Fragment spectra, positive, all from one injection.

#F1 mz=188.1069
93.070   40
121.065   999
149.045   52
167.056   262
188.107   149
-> The ion is C12H14NO+. Confidence 0.92. Elutes at 3.9 min.
Assigned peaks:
188.107 precursor
121.065 C8H9O+ loss of C4H5N
93.070 C7H9+ loss of C5H5NO

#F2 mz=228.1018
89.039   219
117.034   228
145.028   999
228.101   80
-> The ion is C14H14NO2+. Confidence 1.00. Elutes at 3.5 min.
Possible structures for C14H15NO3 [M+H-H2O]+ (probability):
3-(3,4-dihydroxyphenyl)-N-pent-4-ynylprop-2-enamide, C#CCCCNC(=O)C=Cc1ccc(O)c(O)c1 (14%)
none of these (86%)
Assigned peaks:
228.101 precursor
145.028 C9H5O2+ loss of C5H9N
117.034 C8H5O+
89.039 C7H5+

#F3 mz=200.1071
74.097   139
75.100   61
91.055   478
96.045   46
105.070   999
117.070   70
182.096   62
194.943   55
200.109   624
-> The ion is C13H14NO+. Confidence 1.00. Elutes at 3.7 min.
Assigned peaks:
200.109 precursor
182.096 C13H12N+ loss of H2O
117.070 C9H9+ loss of C4H5NO
105.070 C8H9+ loss of C5H5NO
96.045 C5H6NO+
91.055 C7H7+

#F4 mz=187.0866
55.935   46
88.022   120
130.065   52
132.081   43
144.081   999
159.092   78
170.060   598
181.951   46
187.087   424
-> Ion C11H11N2O+, likely [M+H]+ of C11H10N2O; structure open. Confidence 0.94. Elutes at 3.5 min.
Possible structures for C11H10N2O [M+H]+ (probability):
3,9-dihydro-2H-pyrido[3,4-b]indol-1-ol, OC1=c2[nH]c3ccccc3c2=CCN1 (23%)
1,2,4,9-tetrahydropyrido[3,4-b]indol-3-one, O=C1Cc2c([nH]c3ccccc23)CN1 (3%)
none of these (74%)
Assigned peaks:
187.087 precursor
170.060 C11H8NO+ loss of NH3
159.092 C10H11N2+ loss of CO
144.081 C10H10N+ loss of HNCO
132.081 C9H10N+ loss of C2HNO
130.065 C9H8N+ loss of C2H3NO

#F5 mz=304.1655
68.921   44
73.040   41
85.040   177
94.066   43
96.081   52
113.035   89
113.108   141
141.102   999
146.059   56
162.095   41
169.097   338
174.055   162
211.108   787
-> Ion C16H22N3O3+, likely [M+H]+ of C16H21N3O3; structure open. Likely class: Carboxylic acids and derivatives. Confidence 0.98. Elutes at 3.3 min.
Possible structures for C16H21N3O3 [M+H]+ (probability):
CC(C)CC1NC(=O)C(CC(=O)Nc2ccccc2)NC1=O (in silico) (16%)
none of these (84%)
Assigned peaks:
211.108 C10H15N2O3+ loss of C6H7N
174.055 C10H8NO2+
169.097 C8H13N2O2+
141.102 C7H13N2O+
113.108 C6H13N2+
113.035 C4H5N2O2+
96.081 C6H10N+
94.066 C6H8N+
85.040 C3H5N2O+
73.040 C2H5N2O+

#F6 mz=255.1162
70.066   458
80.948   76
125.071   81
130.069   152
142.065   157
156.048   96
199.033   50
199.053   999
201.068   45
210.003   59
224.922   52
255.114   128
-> The ion is C12H19N2O2S+. Confidence 0.99. Elutes at 3.3 min.
Assigned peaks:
255.114 precursor
199.053 C8H11N2O2S+ loss of C4H8
156.048 C7H10NOS+ loss of C5H9NO
142.065 C10H8N+
130.069 C6H12NS+
125.071 C6H9N2O+
70.066 C4H8N+

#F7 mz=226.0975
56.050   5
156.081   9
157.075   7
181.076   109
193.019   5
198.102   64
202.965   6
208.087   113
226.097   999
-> Ion C13H12N3O+, likely [M+H]+ of C13H11N3O; structure open. Confidence 0.97. Elutes at 3.6 min.
Assigned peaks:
226.097 precursor
208.087 C13H10N3+ loss of H2O
198.102 C12H12N3+ loss of CO
181.076 C12H9N2+ loss of CH3NO
156.081 C11H10N+ loss of C2H2N2O
56.050 C3H6N+

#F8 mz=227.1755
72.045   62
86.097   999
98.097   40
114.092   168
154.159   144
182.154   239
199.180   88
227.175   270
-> The ion is C12H23N2O2+. Likely class: Carboxylic acids and derivatives. Confidence 1.00. Elutes at 3.2 min.
Assigned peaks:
227.175 precursor
199.180 C11H23N2O+ loss of CO
182.154 C11H20NO+ loss of CH3NO
154.159 C10H20N+ loss of C2H3NO2
114.092 C6H12NO+
98.097 C6H12N+
86.097 C5H12N+
72.045 C3H6NO+

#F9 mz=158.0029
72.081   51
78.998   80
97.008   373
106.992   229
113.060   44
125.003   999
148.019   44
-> Unassigned. Elutes at 3.5 min.

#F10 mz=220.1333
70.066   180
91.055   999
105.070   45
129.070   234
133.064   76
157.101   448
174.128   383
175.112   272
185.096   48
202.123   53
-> Ion C13H18NO2+, likely [M+H]+ of C13H17NO2; structure open. Confidence 0.91. Elutes at 3.5 min.
Assigned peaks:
202.123 C13H16NO+ loss of H2O
185.096 C13H13O+ loss of H2O + NH3
175.112 C12H15O+ loss of CH3NO
174.128 C12H16N+ loss of CH2O2
157.101 C12H13+ loss of CH5NO2
133.064 C9H9O+ loss of C4H9NO
129.070 C10H9+ loss of C3H9NO2
105.070 C8H9+
91.055 C7H7+
70.066 C4H8N+

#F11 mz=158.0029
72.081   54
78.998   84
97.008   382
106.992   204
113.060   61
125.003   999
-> Not annotated. Elutes at 3.8 min.

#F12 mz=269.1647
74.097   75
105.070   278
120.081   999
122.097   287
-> Ion C17H21N2O+, likely [M+H]+ of C17H20N2O; structure open. Confidence 0.99. Elutes at 3.3 min.
Possible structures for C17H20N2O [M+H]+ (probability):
2-amino-3-phenyl-N-(2-phenylethyl)propanamide, NC(Cc1ccccc1)C(=O)NCCc1ccccc1 (in silico) (14%)
none of these (86%)
Assigned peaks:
122.097 C8H12N+
120.081 C8H10N+
105.070 C8H9+
74.097 C4H12N+

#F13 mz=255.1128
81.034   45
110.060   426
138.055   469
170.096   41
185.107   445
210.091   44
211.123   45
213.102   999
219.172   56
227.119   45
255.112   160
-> The ion is C15H15N2O2+. Confidence 0.99. Elutes at 3.4 min.
Possible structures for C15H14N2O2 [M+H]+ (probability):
3-[2-(1H-indol-3-yl)-2-oxoethylidene]piperidin-2-one, O=C1NCCCC1=CC(=O)c1c[nH]c2ccccc12 (25%)
none of these (75%)
Assigned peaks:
255.112 precursor
227.119 C14H15N2O+ loss of CO
213.102 C13H13N2O+ loss of C2H2O
211.123 C14H15N2+ loss of CO2
210.091 C14H12NO+ loss of CH3NO
185.107 C12H13N2+ loss of C3H2O2
170.096 C12H12N+ loss of C3H3NO2
138.055 C7H8NO2+
110.060 C6H8NO+
81.034 C5H5O+

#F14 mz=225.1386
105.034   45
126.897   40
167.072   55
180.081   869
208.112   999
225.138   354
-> Ion C15H17N2+, likely [M+H]+ of C15H16N2; structure open. Likely class: Indoles and derivatives. Confidence 0.99. Elutes at 3.4 min.
Possible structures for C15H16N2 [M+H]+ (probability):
3-carbazol-9-ylpropan-1-amine, NCCCn1c2ccccc2c2ccccc21 (6%)
3-(9H-carbazol-1-yl)propan-1-amine, NCCCc1cccc2c1[nH]c1ccccc12 (in silico) (4%)
3-(9H-carbazol-2-yl)propan-1-amine, NCCCc1ccc2c(c1)[nH]c1ccccc12 (in silico) (3%)
none of these (87%)
Assigned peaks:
225.138 precursor
208.112 C15H14N+ loss of NH3
180.081 C13H10N+ loss of C2H7N

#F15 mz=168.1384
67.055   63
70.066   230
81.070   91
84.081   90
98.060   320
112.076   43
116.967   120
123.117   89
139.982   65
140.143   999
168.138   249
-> The ion is C10H18NO+. Confidence 1.00. Elutes at 3.3 min.
Assigned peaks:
168.138 precursor
140.143 C9H18N+ loss of CO
123.117 C9H15+ loss of CH3NO
112.076 C6H10NO+ loss of C4H8
98.060 C5H8NO+ loss of C5H10
84.081 C5H10N+ loss of C5H8O
81.070 C6H9+ loss of C4H9NO
70.066 C4H8N+ loss of C6H10O
67.055 C5H7+

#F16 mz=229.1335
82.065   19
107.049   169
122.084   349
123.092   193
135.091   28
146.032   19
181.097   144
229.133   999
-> Ion C14H17N2O+, likely [M+H]+ of C14H16N2O; structure open. Confidence 0.89. Elutes at 3.4 min.
Possible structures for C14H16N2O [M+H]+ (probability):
2-(3,6-dimethylpyrazin-2-yl)-1-phenylethanol, Cc1cnc(C)c(CC(O)c2ccccc2)n1 (11%)
none of these (89%)
Assigned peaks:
229.133 precursor
135.091 C8H11N2+ loss of C6H6O
123.092 C7H11N2+
122.084 C7H10N2+•
107.049 C7H7O+
82.065 C5H8N+

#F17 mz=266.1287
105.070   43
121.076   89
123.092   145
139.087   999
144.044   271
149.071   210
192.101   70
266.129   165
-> Ion C16H16N3O+, likely [M+H]+ of C16H15N3O; structure open. Confidence 0.97. Elutes at 3.5 min.
Assigned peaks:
266.129 precursor
149.071 C8H9N2O+
144.044 C9H6NO+
139.087 C7H11N2O+
123.092 C7H11N2+
121.076 C7H9N2+
105.070 C8H9+

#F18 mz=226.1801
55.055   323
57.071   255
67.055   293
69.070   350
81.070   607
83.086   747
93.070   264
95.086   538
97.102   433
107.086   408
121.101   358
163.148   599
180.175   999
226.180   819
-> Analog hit: FA 13:1;O2 | [M+H-H2O]+ | delta -0.9840 | +HN -O. 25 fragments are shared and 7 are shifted. Ion formula C13H24NO2+. Likely change: O replaced by NH (such as acid to amide). The link is tentative. Elutes at 4.0 min.
Assigned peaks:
226.180 precursor
180.175 C12H22N+ loss of CH2O2
163.148 C12H19+ loss of CH5NO2
121.101 C9H13+
107.086 C8H11+
97.102 C7H13+
95.086 C7H11+
93.070 C7H9+
83.086 C6H11+
81.070 C6H9+
69.070 C5H9+
67.055 C5H7+
57.071 C4H9+
55.055 C4H7+

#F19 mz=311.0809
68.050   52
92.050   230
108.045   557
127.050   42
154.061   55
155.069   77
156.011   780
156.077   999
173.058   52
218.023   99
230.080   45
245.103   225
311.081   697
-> C12H14N4O4S, seen as [M+H]+. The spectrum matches Sulfadimethoxine, COc1cc(NS(=O)(=O)c2ccc(N)cc2)nc(OC)n1 (MSI level 2). The spectrum does not separate it from Sulfadoxine (COc1ncnc(NS(=O)(=O)c2ccc(N)cc2)c1OC). Belongs to Benzenoids / Benzene and substituted derivatives. Elutes at 3.4 min.
Assigned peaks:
311.081 precursor
245.103 C12H13N4O2+ loss of H2O2S
218.023 C6H8N3O4S+ loss of C6H7N
156.077 C6H10N3O2+
156.011 C6H6NO2S+
154.061 C6H8N3O2+
127.050 C5H7N2O2+
108.045 C6H6NO+
92.050 C6H6N+

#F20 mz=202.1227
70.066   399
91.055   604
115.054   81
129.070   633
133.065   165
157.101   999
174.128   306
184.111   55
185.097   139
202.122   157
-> The ion is C13H16NO+. Confidence 1.00. Elutes at 3.5 min.
Assigned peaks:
202.122 precursor
185.097 C13H13O+ loss of NH3
184.111 C13H14N+ loss of H2O
174.128 C12H16N+ loss of CO
157.101 C12H13+ loss of CH3NO
133.065 C9H9O+ loss of C4H7N
129.070 C10H9+ loss of C3H7NO
115.054 C9H7+ loss of C4H9NO
91.055 C7H7+
70.066 C4H8N+

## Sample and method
Organism: Escherichia coli
Mass spectrometer: Q Exactive HF
Preparation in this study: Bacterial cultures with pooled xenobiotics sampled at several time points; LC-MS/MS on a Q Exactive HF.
Treatment: control (no xenobiotics)
Time: time point 8
Method: Q Exactive HF
Project: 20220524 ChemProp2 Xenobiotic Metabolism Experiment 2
